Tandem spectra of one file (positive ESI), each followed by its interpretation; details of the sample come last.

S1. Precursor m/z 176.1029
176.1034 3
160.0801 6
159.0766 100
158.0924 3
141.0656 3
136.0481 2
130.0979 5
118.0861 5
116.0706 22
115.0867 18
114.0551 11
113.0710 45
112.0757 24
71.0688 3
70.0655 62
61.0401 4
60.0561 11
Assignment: [M+H]+ of Citrulline (C6H13N3O3); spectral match. NC(=O)NCCCC(N)C(=O)O Stereochemistry is not determined. Class: Carboxylic acids and derivatives. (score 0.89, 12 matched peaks). Retention 0.3 min.
Peak assignments: m/z 70.0655 C4H8N+ (C2H6N2O3 lost); m/z 113.0710 C5H9N2O+ (CH5NO2 lost); m/z 114.0551 C5H8NO2+ (CH6N2O lost); m/z 115.0867 C5H11N2O+ (CH3NO2 lost); m/z 116.0706 C5H10NO2+ (piece *CCCC(N)C(=O)O); m/z 130.0979 C5H12N3O+ (CH2O2 lost); m/z 141.0656 C6H9N2O2+ (H2O + NH3 lost); m/z 159.0766 C6H11N2O3+ (NH3 lost); m/z 176.1034 C6H14N3O3+ (precursor)

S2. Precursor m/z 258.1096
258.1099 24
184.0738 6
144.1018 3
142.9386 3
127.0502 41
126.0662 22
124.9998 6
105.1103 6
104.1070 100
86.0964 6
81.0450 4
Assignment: Composition C8H21NO6P+; not identified further. Class: Glycerophospholipids. Retention 0.3 min.
Peak assignments: m/z 86.0964 C5H12N+ (C3H9O6P lost); m/z 104.1070 C5H14NO+ (C3H7O5P lost); m/z 124.9998 C2H6O4P+ (C6H15NO2 lost); m/z 184.0738 C5H15NO4P+ (C3H6O2 lost); m/z 258.1099 C8H21NO6P+ (precursor)

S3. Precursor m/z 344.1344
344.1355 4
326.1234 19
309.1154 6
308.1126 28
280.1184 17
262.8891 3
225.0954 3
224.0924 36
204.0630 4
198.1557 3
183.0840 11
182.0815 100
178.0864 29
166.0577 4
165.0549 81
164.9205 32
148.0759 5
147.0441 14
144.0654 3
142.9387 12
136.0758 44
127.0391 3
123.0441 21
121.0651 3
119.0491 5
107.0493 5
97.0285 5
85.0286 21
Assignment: Composition C15H22NO8+; not identified further. Retention 0.4 min.
Peak assignments: m/z 85.0286 C4H5O2+; m/z 97.0285 C5H5O2+; m/z 107.0493 C7H7O+; m/z 119.0491 C8H7O+; m/z 123.0441 C7H7O2+; m/z 136.0758 C8H10NO+; m/z 147.0441 C9H7O2+ (C6H15NO6 lost); m/z 148.0759 C9H10NO+ (C6H12O7 lost); m/z 165.0549 C9H9O3+ (C6H13NO5 lost); m/z 178.0864 C10H12NO2+ (C5H10O6 lost); m/z 182.0815 C9H12NO3+ (C6H10O5 lost); m/z 224.0924 C11H14NO4+ (C4H8O4 lost); m/z 280.1184 C14H18NO5+ (CH2O2 + H2O lost); m/z 308.1126 C15H18NO6+ (2 H2O lost); m/z 326.1234 C15H20NO7+ (H2O lost); m/z 344.1355 C15H22NO8+ (precursor)

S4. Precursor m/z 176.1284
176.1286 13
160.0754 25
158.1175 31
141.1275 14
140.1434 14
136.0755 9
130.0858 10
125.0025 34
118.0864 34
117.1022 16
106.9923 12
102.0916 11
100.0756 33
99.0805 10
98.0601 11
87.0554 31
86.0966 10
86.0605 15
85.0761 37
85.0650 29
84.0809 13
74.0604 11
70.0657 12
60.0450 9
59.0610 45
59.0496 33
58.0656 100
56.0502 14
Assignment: Composition C8H18NO3+; not identified further. Retention 0.5 min.
Peak assignments: m/z 56.0502 C3H6N+ (C5H12O3 lost); m/z 58.0656 C3H8N+ (C5H10O3 lost); m/z 59.0496 C3H7O+ (C5H11NO2 lost); m/z 60.0450 C2H6NO+ (C6H12O2 lost); m/z 70.0657 C4H8N+ (C4H10O3 lost); m/z 74.0604 C3H8NO+ (C5H10O2 lost); m/z 84.0809 C5H10N+ (C3H8O3 lost); m/z 85.0650 C5H9O+ (C3H9NO2 lost); m/z 86.0605 C4H8NO+ (C4H10O2 lost); m/z 86.0966 C5H12N+ (C3H6O3 lost); m/z 98.0601 C5H8NO+ (C3H10O2 lost); m/z 99.0805 C6H11O+ (C2H7NO2 lost); m/z 100.0756 C5H10NO+ (C3H8O2 lost); m/z 102.0916 C5H12NO+ (C3H6O2 lost); m/z 118.0864 C5H12NO2+ (C3H6O lost); m/z 130.0858 C6H12NO2+ (C2H6O lost); m/z 158.1175 C8H16NO2+ (H2O lost); m/z 176.1286 C8H18NO3+ (precursor)

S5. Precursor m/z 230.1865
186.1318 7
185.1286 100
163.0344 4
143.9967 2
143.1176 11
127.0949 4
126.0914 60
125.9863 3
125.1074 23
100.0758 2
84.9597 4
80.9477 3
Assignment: Composition C11H24N3O2+; not identified further. Class: Carboxylic acids and derivatives. Retention 0.7 min.
Peak assignments: m/z 125.1074 C7H13N2+ (C4H11NO2 lost); m/z 126.0914 C7H12NO+ (C4H12N2O lost); m/z 143.1176 C7H15N2O+ (C4H9NO lost); m/z 185.1286 C9H17N2O2+ (C2H7N lost)

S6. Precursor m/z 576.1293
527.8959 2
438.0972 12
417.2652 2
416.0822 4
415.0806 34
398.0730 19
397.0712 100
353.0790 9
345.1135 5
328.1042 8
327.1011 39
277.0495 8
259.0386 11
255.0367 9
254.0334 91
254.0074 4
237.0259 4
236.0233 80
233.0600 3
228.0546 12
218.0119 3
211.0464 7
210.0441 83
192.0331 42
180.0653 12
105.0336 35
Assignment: Not annotated. Retention 1.4 min.

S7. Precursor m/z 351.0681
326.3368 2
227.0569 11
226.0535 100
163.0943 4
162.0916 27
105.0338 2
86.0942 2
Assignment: C12H19N2O6S2+; most likely C12H18N2O6S2 as [M+H]+. No structure assigned. Class: Benzene and substituted derivatives. Retention 2.0 min.
Chance of each structure for C12H18N2O6S2 [M+H]+: 0.19 CCCNS(=O)(=O)c1ccc(C(=O)NCCS(=O)(=O)O)cc1 (in silico); 0.81 something else
Peak assignments: m/z 162.0916 C10H12NO+ (C2H7NO5S2 lost); m/z 226.0535 C10H12NO3S+ (C2H7NO3S lost)

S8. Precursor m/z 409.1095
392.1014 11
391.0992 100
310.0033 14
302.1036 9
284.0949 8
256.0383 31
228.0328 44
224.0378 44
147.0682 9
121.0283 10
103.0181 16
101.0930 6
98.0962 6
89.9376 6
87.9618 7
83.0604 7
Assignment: C15H25N2O7S2+; most likely C15H24N2O7S2 as [M+H]+. No structure assigned. Class: Benzene and substituted derivatives. Retention 2.4 min.
Peak assignments: m/z 83.0604 C4H7N2+; m/z 98.0962 C6H12N+; m/z 121.0283 C7H5O2+; m/z 224.0378 C10H10NO3S+ (C5H15NO4S lost); m/z 228.0328 C9H10NO4S+ (C6H15NO3S lost); m/z 284.0949 C13H18NO4S+ (C2H7NO3S lost); m/z 391.0992 C15H23N2O6S2+ (H2O lost)

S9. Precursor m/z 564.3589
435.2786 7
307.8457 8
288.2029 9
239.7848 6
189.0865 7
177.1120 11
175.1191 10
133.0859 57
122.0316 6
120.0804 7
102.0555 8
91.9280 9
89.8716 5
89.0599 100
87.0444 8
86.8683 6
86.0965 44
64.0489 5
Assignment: Composition C24H54NO13+; not identified further. Retention 2.4 min.
Peak assignments: m/z 87.0444 C4H7O2+; m/z 89.0599 C4H9O2+; m/z 133.0859 C6H13O3+; m/z 177.1120 C8H17O4+

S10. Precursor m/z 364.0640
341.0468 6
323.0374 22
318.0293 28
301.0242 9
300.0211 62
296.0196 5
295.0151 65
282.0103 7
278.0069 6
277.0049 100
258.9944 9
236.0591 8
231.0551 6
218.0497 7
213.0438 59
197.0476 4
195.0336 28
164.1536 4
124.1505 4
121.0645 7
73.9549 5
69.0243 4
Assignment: No confident match or formula. Retention 2.6 min.

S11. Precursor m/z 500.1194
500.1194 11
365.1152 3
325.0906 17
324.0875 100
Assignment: C19H27NNaO11S+; most likely C19H27NO11S as [M+Na]+. No structure assigned. Class: Organooxygen compounds. This ion alone may not settle the call. Retention 2.7 min.
Peak assignments: m/z 324.0875 C13H19NNaO5S+ (C6H8O6 lost); m/z 500.1194 C19H27NNaO11S+ (precursor)

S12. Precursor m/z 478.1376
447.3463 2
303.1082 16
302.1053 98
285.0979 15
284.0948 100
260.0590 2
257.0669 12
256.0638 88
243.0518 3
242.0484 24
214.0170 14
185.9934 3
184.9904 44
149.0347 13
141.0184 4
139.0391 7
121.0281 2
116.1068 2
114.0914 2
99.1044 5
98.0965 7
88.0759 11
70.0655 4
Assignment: C19H28NO11S+; most likely C19H27NO11S as [M+H]+. No structure assigned. Class: Organooxygen compounds. Retention 2.7 min.
Chance of each structure for C19H27NO11S [M+H]+: 0.20 CCCN(CCCOC1OC(C(=O)O)C(O)C(O)C1O)S(=O)(=O)c1ccc(C(=O)O)cc1 (in silico); 0.03 CCCN(CCCO)S(=O)(=O)c1ccc(C(=O)OC2OC(C(=O)O)C(O)C(O)C2O)cc1 (in silico); 0.77 something else
Peak assignments: m/z 70.0655 C4H8N+; m/z 88.0759 C4H10NO+; m/z 98.0965 C6H12N+; m/z 139.0391 C7H7O3+; m/z 184.9904 C7H5O4S+; m/z 214.0170 C8H8NO4S+; m/z 242.0484 C10H12NO4S+; m/z 256.0638 C11H14NO4S+; m/z 284.0948 C13H18NO4S+ (C6H10O7 lost); m/z 302.1053 C13H20NO5S+ (C6H8O6 lost)

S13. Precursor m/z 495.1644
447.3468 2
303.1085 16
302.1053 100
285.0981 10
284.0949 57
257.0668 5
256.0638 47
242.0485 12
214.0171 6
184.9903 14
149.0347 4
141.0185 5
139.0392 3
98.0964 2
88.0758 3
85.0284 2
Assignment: C19H31N2O11S+; most likely C19H27NO11S as [M+NH4]+. No structure assigned. Retention 2.7 min.
Chance of each structure for C19H27NO11S [M+NH4]+: 0.18 CCCN(CCCOC1OC(C(=O)O)C(O)C(O)C1O)S(=O)(=O)c1ccc(C(=O)O)cc1 (in silico); 0.82 something else
Peak assignments: m/z 141.0185 C6H5O4+; m/z 149.0347 C7H5N2O2+; m/z 184.9903 C7H5O4S+; m/z 214.0171 C8H8NO4S+; m/z 242.0485 C10H12NO4S+; m/z 256.0638 C11H14NO4S+; m/z 284.0949 C13H18NO4S+; m/z 302.1053 C13H20NO5S+ (C6H11NO6 lost)

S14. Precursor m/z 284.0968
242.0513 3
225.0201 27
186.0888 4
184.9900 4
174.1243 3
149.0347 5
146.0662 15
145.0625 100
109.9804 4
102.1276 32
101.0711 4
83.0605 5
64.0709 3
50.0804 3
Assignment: Unassigned. Retention 2.8 min.

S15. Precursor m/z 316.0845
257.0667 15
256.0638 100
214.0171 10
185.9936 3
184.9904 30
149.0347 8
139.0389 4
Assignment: C13H18NO6S+; most likely C13H17NO6S as [M+H]+. No structure assigned. Retention 3.2 min.
Chance of each structure for C13H17NO6S [M+H]+: 0.17 4-[(2-methoxy-2-oxoethyl)-propylsulfamoyl]benzoic acid, CCCN(CC(=O)OC)S(=O)(=O)c1ccc(C(=O)O)cc1; 0.12 4-[2-carboxyethyl(propyl)sulfamoyl]benzoic acid, CCCN(CCC(=O)O)S(=O)(=O)c1ccc(C(=O)O)cc1; 0.71 something else
Peak assignments: m/z 139.0389 C7H7O3+ (C6H11NO3S lost); m/z 184.9904 C7H5O4S+ (C6H13NO2 lost); m/z 214.0171 C8H8NO4S+ (C5H10O2 lost); m/z 256.0638 C11H14NO4S+ (C2H4O2 lost)

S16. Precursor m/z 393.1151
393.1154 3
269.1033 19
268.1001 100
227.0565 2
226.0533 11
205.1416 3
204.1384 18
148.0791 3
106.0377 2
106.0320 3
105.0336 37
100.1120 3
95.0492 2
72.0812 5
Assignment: C15H25N2O6S2+; most likely C15H24N2O6S2 as [M+H]+. No structure assigned. Class: Benzene and substituted derivatives. Retention 3.3 min.
Chance of each structure for C15H24N2O6S2 [M+H]+: 0.23 CCCN(CCC)S(=O)(=O)c1ccc(C(=O)NCCS(=O)(=O)O)cc1 (in silico); 0.77 something else
Peak assignments: m/z 72.0812 C4H10N+; m/z 105.0336 C7H5O+; m/z 204.1384 C13H18NO+ (C2H7NO5S2 lost); m/z 226.0533 C10H12NO3S+ (C5H13NO3S lost); m/z 268.1001 C13H18NO3S+ (C2H7NO3S lost); m/z 393.1154 C15H25N2O6S2+ (precursor)

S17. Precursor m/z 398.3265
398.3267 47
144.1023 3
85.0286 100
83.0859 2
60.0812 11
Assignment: Composition C23H44NO4+; not identified further. Class: Fatty Acyls. Retention 5.0 min.
Peak assignments: m/z 60.0812 C3H10N+; m/z 85.0286 C4H5O2+; m/z 398.3267 C23H44NO4+ (precursor)

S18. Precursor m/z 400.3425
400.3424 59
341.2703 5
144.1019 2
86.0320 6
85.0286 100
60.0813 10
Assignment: Composition C23H46NO4+; not identified further. Class: Fatty Acyls. Retention 5.2 min.
Peak assignments: m/z 60.0813 C3H10N+; m/z 85.0286 C4H5O2+; m/z 341.2703 C20H37O4+ (C3H9N lost); m/z 400.3424 C23H46NO4+ (precursor)

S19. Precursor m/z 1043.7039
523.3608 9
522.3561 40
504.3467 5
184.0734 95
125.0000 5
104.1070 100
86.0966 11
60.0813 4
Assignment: Composition C52H105N2O14P2+; not identified further. Class: Glycerophospholipids. Retention 5.2 min.
Peak assignments: m/z 60.0813 C3H10N+; m/z 86.0966 C5H12N+; m/z 104.1070 C5H14NO+; m/z 125.0000 C2H6O4P+; m/z 184.0734 C5H15NO4P+

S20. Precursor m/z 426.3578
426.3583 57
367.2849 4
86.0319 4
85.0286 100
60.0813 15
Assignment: Composition C25H48NO4+; not identified further. Retention 5.2 min.
Peak assignments: m/z 60.0813 C3H10N+; m/z 85.0286 C4H5O2+; m/z 426.3583 C25H48NO4+ (precursor)

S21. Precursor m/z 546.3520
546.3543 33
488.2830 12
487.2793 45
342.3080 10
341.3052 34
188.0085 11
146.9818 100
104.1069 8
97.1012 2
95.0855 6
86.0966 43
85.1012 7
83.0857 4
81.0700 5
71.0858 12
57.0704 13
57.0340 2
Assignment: Composition C26H54NNaO7P+; not identified further. Class: Glycerophospholipids. Retention 5.3 min.
Peak assignments: m/z 57.0704 C4H9+; m/z 71.0858 C5H11+; m/z 81.0700 C6H9+; m/z 85.1012 C6H13+; m/z 86.0966 C5H12N+; m/z 95.0855 C7H11+; m/z 104.1069 C5H14NO+; m/z 146.9818 C2H5NaO4P+; m/z 188.0085 C4H8NNaO4P+; m/z 341.3052 C21H41O3+; m/z 487.2793 C23H45NaO7P+ (C3H9N lost); m/z 546.3543 C26H54NNaO7P+ (precursor)

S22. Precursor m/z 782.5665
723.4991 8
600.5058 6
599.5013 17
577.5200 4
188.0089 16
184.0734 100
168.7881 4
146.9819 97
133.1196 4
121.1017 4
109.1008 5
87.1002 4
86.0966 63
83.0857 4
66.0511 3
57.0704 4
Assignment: Composition C42H82NNaO8P+; not identified further. Class: Glycerophospholipids. Retention 5.5 min.
Peak assignments: m/z 83.0857 C6H11+; m/z 86.0966 C5H12N+; m/z 109.1008 C8H13+; m/z 146.9819 C2H5NaO4P+; m/z 188.0089 C4H8NNaO4P+

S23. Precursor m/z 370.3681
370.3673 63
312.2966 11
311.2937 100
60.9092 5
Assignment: Composition C23H48NO2+; not identified further. Retention 5.9 min.
Peak assignments: m/z 311.2937 C20H39O2+ (C3H9N lost); m/z 370.3673 C23H48NO2+ (precursor)

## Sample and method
Organism: Rattus norvegicus
Mass spectrometer: Q Exactive
Preparation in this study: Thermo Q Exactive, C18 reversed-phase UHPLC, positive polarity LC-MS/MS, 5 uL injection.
This injection: material: plasma; method: C18 RP-UHPLC, Q Exactive, positive mode
Tags: Urine, Plasma, metabolomics
Accession: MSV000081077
